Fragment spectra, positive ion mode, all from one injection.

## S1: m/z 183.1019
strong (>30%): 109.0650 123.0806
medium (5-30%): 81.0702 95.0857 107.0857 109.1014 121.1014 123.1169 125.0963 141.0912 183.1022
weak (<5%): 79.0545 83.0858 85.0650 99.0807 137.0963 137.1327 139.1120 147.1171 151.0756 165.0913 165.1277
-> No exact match. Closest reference: 2-Methyl-5-(prop-1-en-2-yl)cyclohex-3-enone, C=C(C)C1C=CC(C)C(=O)C1 ([M+H]+ 151.1117), shifted by +31.9898 (+O2). So [M+H]+ of C10H14O3. The formula is firmer than the structure. It comes off at 476 s.

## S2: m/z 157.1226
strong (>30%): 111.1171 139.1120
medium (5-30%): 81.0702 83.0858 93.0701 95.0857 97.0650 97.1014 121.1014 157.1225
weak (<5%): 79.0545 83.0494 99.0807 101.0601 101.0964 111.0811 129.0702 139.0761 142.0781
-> Likely formula C9H16O2 ([M+H]+, ion C9H17O2+). Confidence 0.93. It comes off at 477 s.
Possible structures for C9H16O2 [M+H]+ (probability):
- 3-Methyl-4-octanolide, CCCCC1OC(=O)CC1C 0.18
- 4,4-dimethyl-5-propan-2-yloxolan-2-one, CC(C)C1OC(=O)CC1(C)C 0.06
- 4-butyl-4-methyloxolan-2-one, CCCCC1(C)COC(=O)C1 0.05
- something else 0.71

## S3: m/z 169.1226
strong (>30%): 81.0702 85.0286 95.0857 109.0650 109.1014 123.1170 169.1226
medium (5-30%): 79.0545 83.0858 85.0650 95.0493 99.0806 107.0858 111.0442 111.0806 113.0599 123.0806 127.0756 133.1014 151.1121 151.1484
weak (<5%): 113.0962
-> Likely formula C10H16O2 ([M+H]+, ion C10H17O2+). Confidence 0.83. It comes off at 481 s.

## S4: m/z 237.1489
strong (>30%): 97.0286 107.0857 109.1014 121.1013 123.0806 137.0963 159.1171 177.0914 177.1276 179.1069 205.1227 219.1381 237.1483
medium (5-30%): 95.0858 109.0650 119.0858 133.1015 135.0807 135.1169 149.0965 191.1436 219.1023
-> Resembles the [M+H]+ spectrum of Eremofortin B (C=C(C)C1CC2(C)C(=CC1=O)C1OC1C(O)C2C, m/z 249.1485); the precursor differs by -C. Formula C14H20O3, [M+H]+. The link is tentative. It comes off at 489 s.

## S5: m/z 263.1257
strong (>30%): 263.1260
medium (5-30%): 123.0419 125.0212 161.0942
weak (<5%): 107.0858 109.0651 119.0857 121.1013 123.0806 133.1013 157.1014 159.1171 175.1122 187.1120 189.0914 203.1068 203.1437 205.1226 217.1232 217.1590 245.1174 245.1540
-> Likely formula C13H20O4 ([M+Na]+, ion C13H20NaO4+). Confidence 0.93. It comes off at 490 s.

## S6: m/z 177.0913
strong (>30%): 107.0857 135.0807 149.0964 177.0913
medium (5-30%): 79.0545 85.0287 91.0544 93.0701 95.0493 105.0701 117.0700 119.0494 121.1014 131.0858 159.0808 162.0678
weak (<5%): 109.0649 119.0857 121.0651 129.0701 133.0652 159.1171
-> Composition C11H13O2+; not identified further. Confidence 1.00. Possibly an in-source product of S4. It comes off at 493 s.

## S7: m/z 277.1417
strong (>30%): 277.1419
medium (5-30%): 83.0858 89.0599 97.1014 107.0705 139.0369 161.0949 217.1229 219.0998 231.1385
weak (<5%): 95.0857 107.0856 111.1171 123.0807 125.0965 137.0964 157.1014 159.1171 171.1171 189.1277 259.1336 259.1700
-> Composition C14H22NaO4+; not identified further. Another ion of the same compound would help confirm this. Confidence 0.95. It comes off at 495 s.

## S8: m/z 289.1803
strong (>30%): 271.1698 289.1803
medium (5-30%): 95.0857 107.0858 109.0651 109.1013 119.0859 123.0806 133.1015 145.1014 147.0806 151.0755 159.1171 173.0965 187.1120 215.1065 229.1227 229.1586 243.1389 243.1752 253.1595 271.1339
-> Level 3: related to the [M+H]+ ion of 3,8,12,16-tetramethyl-7,18-dioxatricyclo[13.3.0.06,8]octadeca-2,11,15-trien-17-one, CC1=CCCC2(C)OC2CCC(C)=CC2OC(=O)C(C)=C2CC1, with -C2H4 (-28.0313 Da). That gives C18H24O3 ([M+H]+). Treat the relationship as a lead only. It comes off at 497 s.

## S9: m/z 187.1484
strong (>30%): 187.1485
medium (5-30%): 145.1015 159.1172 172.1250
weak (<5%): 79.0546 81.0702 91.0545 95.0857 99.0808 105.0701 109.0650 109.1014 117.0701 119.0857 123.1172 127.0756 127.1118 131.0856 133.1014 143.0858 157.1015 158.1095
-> Composition C14H19+; not identified further. Confidence 1.00. It comes off at 498 s.

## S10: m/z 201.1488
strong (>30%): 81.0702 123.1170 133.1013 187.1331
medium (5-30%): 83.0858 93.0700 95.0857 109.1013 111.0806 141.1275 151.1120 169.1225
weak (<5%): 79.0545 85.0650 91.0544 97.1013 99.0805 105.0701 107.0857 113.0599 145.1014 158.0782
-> Composition C11H21O3+; not identified further. Class: Fatty Acyls. Confidence 1.00. It comes off at 506 s.

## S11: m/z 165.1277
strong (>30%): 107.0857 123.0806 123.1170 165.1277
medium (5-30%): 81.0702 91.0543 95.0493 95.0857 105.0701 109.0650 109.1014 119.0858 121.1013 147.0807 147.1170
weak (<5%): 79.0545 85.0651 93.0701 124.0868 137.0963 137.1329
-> Composition C11H17O+; not identified further. Confidence 1.00. It comes off at 507 s.

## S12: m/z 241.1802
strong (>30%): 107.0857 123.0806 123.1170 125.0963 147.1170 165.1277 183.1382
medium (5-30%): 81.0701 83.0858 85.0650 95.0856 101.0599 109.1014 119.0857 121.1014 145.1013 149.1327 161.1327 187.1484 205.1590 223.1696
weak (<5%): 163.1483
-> Likely formula C14H24O3 ([M+H]+, ion C14H25O3+). Confidence 0.82. It comes off at 507 s.

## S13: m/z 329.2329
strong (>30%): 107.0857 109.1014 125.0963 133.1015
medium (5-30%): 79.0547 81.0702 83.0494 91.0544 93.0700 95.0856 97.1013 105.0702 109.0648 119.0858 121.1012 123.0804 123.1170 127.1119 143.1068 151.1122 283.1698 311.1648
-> Composition C18H33O5+; not identified further. Confidence 0.99. It comes off at 508 s.

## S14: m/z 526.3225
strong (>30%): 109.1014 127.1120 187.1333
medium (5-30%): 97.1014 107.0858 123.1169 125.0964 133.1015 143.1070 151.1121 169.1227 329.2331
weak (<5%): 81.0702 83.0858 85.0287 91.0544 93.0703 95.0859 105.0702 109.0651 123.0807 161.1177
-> Likely formula C24H44O11 ([M+NH4]+, ion C24H48NO11+). Class: Fatty Acyls. Confidence 1.00. It comes off at 509 s.

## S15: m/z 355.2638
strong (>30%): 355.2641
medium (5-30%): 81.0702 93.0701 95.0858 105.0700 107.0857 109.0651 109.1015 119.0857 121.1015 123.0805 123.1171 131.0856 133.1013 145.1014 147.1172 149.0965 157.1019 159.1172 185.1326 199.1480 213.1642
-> Composition C24H35O2+; not identified further. Confidence 1.00. It comes off at 526 s.

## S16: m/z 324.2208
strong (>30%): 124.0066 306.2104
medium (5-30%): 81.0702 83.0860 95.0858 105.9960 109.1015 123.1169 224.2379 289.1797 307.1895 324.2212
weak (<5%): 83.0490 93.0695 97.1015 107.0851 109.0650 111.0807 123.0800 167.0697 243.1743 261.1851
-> Likely formula C15H33NO4S ([M+H]+, ion C15H34NO4S+). Class: Organic sulfonic acids and derivatives. Confidence 0.96. It comes off at 535 s.
Possible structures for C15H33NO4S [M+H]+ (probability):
- CCCCCCCCCCCCC(O)C(N)CS(=O)(=O)O (in silico) 0.13
- CC(C)CCCCCCCCCC(O)C(N)CS(=O)(=O)O (in silico) 0.03
- something else 0.84

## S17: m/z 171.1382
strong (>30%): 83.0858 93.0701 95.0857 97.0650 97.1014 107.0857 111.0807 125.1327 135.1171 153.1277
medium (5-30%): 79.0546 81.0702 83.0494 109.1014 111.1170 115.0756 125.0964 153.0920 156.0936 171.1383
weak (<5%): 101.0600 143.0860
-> Likely formula C10H18O2 ([M+H]+, ion C10H19O2+). Class: Lactones. Confidence 0.99. It comes off at 539 s.

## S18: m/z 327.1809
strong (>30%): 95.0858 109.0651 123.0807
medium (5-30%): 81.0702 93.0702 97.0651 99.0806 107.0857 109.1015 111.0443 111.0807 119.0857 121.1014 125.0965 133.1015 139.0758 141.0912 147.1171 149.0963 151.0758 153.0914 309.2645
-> Composition C17H27O6+; not identified further. Another ion of the same compound would help confirm this. Confidence 0.95. It comes off at 542 s.

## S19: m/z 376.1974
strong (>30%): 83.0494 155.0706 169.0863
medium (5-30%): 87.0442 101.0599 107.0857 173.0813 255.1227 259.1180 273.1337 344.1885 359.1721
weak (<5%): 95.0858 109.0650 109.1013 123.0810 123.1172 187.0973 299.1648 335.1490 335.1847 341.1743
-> Likely formula C17H26O8 ([M+NH4]+, ion C17H30NO8+). Class: Carboxylic acids and derivatives. Confidence 0.97. It comes off at 543 s.
Possible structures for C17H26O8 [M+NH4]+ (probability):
- CC1CCC(=O)OC(C)CC(=O)OC(C)CC(=O)OC(C)CC(=O)O1 (in silico) 0.16
- something else 0.84

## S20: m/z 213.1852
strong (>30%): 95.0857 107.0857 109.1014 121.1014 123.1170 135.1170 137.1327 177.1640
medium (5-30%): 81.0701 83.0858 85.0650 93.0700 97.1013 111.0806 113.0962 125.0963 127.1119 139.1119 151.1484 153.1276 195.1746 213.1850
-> Likely formula C13H24O2 ([M+H]+, ion C13H25O2+). Confidence 0.97. It comes off at 547 s.

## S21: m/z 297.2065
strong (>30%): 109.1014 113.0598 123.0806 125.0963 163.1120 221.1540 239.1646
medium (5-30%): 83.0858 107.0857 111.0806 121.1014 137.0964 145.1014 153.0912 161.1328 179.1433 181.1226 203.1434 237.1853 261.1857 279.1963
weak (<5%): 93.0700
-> Ion formula probably C17H29O4+. Confidence 0.79. It comes off at 554 s.

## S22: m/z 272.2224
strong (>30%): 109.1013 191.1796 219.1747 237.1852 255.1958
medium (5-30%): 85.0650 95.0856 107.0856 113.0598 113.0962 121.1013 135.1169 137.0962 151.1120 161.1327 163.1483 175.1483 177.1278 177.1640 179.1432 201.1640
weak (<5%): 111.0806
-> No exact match. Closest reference: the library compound, CC(=CC1CCC(C)C2CCC3(C)OC123)C(=O)O ([M+NH4]+ 268.1907), shifted by +4.0313 (+H4). Formula C15H26O3, [M+NH4]+. The scaffold is a hypothesis. It comes off at 555 s.

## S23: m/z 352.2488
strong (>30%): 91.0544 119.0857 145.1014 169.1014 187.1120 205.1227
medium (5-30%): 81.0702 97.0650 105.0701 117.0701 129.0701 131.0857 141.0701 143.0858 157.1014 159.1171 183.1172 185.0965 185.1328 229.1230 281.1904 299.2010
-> Likely formula C20H30O4 ([M+NH4]+, ion C20H34NO4+). Confidence 0.99. It comes off at 557 s.

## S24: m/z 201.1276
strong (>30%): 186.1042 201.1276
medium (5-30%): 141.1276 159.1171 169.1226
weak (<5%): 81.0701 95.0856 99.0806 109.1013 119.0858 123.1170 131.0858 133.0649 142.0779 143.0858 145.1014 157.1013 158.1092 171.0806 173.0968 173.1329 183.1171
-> Composition C14H17O+; not identified further. Confidence 0.97. It comes off at 560 s.

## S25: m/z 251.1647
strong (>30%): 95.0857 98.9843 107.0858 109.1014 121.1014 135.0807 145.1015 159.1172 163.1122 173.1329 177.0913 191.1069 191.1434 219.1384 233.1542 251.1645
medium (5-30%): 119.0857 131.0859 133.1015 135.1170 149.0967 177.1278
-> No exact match. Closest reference: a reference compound, CC(C(=O)O)=C1CCC2(C)CCC(=O)C(C)C2C1=O ([M+H]+ 265.1434), shifted by -13.9793 (+H2 -O). So [M+H]+ of C15H22O3. Treat the relationship as a lead only. It comes off at 564 s.

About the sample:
Source given for the study: environmental samples
Acquired on: Q Exactive
Preparation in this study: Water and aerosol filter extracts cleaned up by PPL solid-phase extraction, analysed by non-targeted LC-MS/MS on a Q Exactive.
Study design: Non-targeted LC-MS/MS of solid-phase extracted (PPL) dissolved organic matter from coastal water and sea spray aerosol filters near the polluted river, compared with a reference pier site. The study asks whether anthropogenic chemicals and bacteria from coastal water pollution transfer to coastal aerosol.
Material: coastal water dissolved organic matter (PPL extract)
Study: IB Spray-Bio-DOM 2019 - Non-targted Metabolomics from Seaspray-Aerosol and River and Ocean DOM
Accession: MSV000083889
